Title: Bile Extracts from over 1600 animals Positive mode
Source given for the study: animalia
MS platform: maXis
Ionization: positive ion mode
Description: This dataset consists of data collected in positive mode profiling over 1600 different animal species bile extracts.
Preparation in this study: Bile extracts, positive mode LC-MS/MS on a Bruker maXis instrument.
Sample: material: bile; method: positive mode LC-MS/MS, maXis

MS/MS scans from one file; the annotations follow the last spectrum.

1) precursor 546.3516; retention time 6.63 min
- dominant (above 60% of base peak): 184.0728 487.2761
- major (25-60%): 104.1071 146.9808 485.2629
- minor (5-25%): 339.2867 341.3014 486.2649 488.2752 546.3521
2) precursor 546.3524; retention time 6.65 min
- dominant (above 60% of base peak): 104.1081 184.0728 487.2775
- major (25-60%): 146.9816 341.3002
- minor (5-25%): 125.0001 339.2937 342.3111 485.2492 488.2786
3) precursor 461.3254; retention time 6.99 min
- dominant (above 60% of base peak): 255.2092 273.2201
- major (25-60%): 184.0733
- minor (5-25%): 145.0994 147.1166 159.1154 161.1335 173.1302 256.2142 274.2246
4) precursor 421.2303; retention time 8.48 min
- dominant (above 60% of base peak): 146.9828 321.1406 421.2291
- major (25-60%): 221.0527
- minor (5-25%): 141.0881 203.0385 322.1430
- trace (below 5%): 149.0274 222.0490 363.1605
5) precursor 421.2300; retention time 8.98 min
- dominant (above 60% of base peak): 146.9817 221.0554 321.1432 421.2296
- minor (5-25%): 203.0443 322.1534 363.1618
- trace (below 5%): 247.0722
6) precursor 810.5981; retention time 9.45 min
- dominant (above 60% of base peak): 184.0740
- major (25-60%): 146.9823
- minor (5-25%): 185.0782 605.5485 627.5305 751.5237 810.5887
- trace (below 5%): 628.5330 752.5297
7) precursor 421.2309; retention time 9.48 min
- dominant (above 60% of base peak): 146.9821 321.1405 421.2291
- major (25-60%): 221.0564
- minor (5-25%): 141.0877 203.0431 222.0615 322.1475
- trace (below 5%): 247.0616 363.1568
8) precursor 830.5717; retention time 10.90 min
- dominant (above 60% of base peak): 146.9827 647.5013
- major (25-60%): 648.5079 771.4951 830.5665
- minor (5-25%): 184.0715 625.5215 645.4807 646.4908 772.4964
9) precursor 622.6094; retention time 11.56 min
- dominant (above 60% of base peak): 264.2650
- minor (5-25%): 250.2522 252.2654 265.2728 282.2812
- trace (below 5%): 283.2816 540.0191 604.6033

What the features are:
1 (546.3516): The ion is C26H54NNaO7P+.
Peaks:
  546.3521 = precursor
  488.2752 = C22H44NNaO7P+
  487.2761 = C23H45NaO7P+
  146.9808 = C2H5NaO4P+
  104.1071 = C5H14NO+
2 (546.3524): Tentative: LPC 18:0 (C26H54NO7P, [M+Na]+). Branching and the place of the chain on the backbone are not determined.
Peaks:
  487.2775 = C23H45NaO7P+
  146.9816 = C2H5NaO4P+
  104.1081 = C5H14NO+
3 (461.3254): Ion C28H45O5+, likely [M+H]+ of C28H44O5; structure open.
Peaks:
  273.2201 = C19H29O+
  255.2092 = C19H27+
  161.1335 = C12H17+
  159.1154 = C12H15+
  147.1166 = C11H15+
Ranked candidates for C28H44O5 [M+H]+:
  COC(=O)C1C(C)COC12OC1CC3C4CCC5CC(O)CCC5(C)C4CCC3(C)C1C2C: 17%
  not listed: 83%
4 (421.2303): Ion C18H39NaO7P+, likely [M+Na]+ of C18H39O7P; structure open. Likely class: Organic phosphoric acids and derivatives.
Peaks:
  421.2291 = precursor
  321.1406 = C12H27NaO6P+
  141.0881 = C6H14NaO2+
Ranked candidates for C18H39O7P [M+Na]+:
  Tri(butoxyethyl)phosphate, CCCCOCCOP(=O)(OCCOCCCC)OCCOCCCC: 17%
  not listed: 83%
5 (421.2300): Ion C18H39NaO7P+, likely [M+Na]+ of C18H39O7P; structure open. Likely class: Organic phosphoric acids and derivatives.
Peaks:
  421.2296 = precursor
  321.1432 = C12H27NaO6P+
  247.0722 = C8H17NaO5P+
  203.0443 = C6H13NaO4P+
  146.9817 = C2H5NaO4P+
Ranked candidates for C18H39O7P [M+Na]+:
  Tri(butoxyethyl)phosphate, CCCCOCCOP(=O)(OCCOCCCC)OCCOCCCC: 17%
  not listed: 83%
6 (810.5981): The ion is C44H86NNaO8P+.
Peaks:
  810.5887 = precursor
  751.5237 = C41H77NaO8P+
  146.9823 = C2H5NaO4P+
7 (421.2309): Ion C18H39NaO7P+, likely [M+Na]+ of C18H39O7P; structure open.
Peaks:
  421.2291 = precursor
  363.1568 = C14H29NaO7P+
  321.1405 = C12H27NaO6P+
  203.0431 = C6H13NaO4P+
  146.9821 = C2H5NaO4P+
  141.0877 = C6H14NaO2+
Ranked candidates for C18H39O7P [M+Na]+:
  Tri(butoxyethyl)phosphate, CCCCOCCOP(=O)(OCCOCCCC)OCCOCCCC: 17%
  not listed: 83%
8 (830.5717): [M+Na]+ of PC 38:5, C46H82NO8P.
Peaks:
  771.4951 = C43H73NaO8P+
  625.5215 = C41H69O4+
9 (622.6094): Fragments are those of a ceramide. Mass fits Cer 18:1;O2/22:0, C40H79NO3, as [M+H]+.
Peaks:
  604.6033 = C40H78NO2+
  250.2522 = C17H32N+
